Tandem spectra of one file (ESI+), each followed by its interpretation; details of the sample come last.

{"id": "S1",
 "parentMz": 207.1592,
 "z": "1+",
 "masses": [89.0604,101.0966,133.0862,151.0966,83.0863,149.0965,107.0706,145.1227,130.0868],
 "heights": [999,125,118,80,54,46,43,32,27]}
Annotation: The ion is C10H23O4+. Likely class: Organooxygen compounds. Estimated probability 1.00. RT = 5.2 min.
Peaks:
  83.0863 C6H11+ (C4H12O4 lost)
  89.0604 C4H9O2+ (C6H14O2 lost)
  101.0966 C6H13O+ (C4H10O3 lost)
  107.0706 C4H11O3+ (C6H12O lost)
  133.0862 C6H13O3+ (C4H10O lost)
  151.0966 C6H15O4+ (C4H8 lost)

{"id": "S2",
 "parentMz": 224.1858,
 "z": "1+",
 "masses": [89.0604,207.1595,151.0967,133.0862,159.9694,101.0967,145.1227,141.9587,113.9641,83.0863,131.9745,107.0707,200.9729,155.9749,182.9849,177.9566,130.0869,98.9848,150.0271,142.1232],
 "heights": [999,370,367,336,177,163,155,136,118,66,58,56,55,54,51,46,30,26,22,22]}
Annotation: [M+NH4]+ of C10H22O4: Triethylene glycol monobutyl ether, CCCCOCCOCCOCCO. Likely class: Organooxygen compounds. Estimated probability 0.98. RT = 5.2 min.
Structure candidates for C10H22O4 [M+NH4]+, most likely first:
  Triethylene glycol monobutyl ether, CCCCOCCOCCOCCO: 0.98
  not listed: 0.02
Peaks:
  83.0863 C6H11+ (C4H15NO4 lost)
  89.0604 C4H9O2+ from *CCOCCO
  101.0967 C6H13O+ from *CCOCCCC
  107.0707 C4H11O3+ from *OCCOCCO
  145.1227 C8H17O2+ from *CCOCCOCCCC
  151.0967 C6H15O4+ from *OCCOCCOCCO
  207.1595 C10H23O4+ (NH3 lost)

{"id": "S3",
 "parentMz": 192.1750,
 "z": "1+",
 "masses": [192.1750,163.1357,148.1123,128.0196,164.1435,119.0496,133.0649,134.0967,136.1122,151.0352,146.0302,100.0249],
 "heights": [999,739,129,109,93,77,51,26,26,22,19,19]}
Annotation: The ion is C13H22N+. Estimated probability 0.97. RT = 5.3 min.
Peaks:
  148.1123 C10H14N+ (C3H8 lost)
  163.1357 C11H17N+•
  164.1435 C11H18N+ (C2H4 lost)
  192.1750 C13H22N+ precursor

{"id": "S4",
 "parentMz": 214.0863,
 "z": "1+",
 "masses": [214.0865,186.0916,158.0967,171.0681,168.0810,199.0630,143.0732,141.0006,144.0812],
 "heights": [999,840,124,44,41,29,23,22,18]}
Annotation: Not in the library, but it fragments like 3-acetyl-2-methylquinoline-4-carboxylic acid (CC(=O)c1c(C)nc2ccccc2c1C(=O)O) offset by -15.9949 = -O. Ion C13H12NO2+, neutral C13H11NO2. Reads as one oxygen fewer (a deoxy form). The formula is firmer than the structure. RT = 5.3 min.
Peaks:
  144.0812 C10H10N+ (C3H2O2 lost)
  158.0967 C11H12N+ (C2O2 lost)
  168.0810 C12H10N+ (CH2O2 lost)
  186.0916 C12H12NO+ (CO lost)
  214.0865 C13H12NO2+ precursor

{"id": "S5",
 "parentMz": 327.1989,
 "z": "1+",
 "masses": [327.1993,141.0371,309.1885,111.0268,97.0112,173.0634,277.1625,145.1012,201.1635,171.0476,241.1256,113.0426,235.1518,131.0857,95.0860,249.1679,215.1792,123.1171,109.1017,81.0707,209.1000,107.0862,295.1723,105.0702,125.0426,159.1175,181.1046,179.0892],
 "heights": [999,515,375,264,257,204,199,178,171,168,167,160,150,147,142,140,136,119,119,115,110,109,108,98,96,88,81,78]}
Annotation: The ion is C18H31O3S+. Estimated probability 0.95. RT = 5.3 min.
Peaks:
  81.0707 C6H9+
  95.0860 C7H11+
  97.0112 C5H5S+
  105.0702 C8H9+
  107.0862 C8H11+
  109.1017 C8H13+
  111.0268 C6H7S+
  113.0426 C6H9S+
  123.1171 C9H15+
  125.0426 C7H9S+
  131.0857 C10H11+ (C8H20O3S lost)
  141.0371 C7H9OS+ (C11H22O2 lost)
  145.1012 C11H13+ (C7H18O3S lost)
  159.1175 C12H15+ (C6H16O3S lost)
  171.0476 C8H11O2S+ (C10H20O lost)
  173.0634 C8H13O2S+ (C10H18O lost)
  179.0892 C11H15S+ (C7H16O3 lost)
  181.1046 C11H17S+ (C7H14O3 lost)
  201.1635 C15H21+ (C3H10O3S lost)
  209.1000 C12H17OS+ (C6H14O2 lost)
  215.1792 C16H23+ (C2H8O3S lost)
  235.1518 C15H23S+ (C3H8O3 lost)
  241.1256 C13H21O2S+ (C5H10O lost)
  249.1679 C16H25S+ (C2H6O3 lost)
  277.1625 C17H25OS+ (CH6O2 lost)
  309.1885 C18H29O2S+ (H2O lost)
  327.1993 C18H31O3S+ precursor

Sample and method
Source given for the study: environmental samples
Mass spectrometer: Q Exactive
Method: acidic mobile phase
Setting: surface seawater, pier
Material: seawater dissolved organic matter
Title: 2D-DOM I
Keywords: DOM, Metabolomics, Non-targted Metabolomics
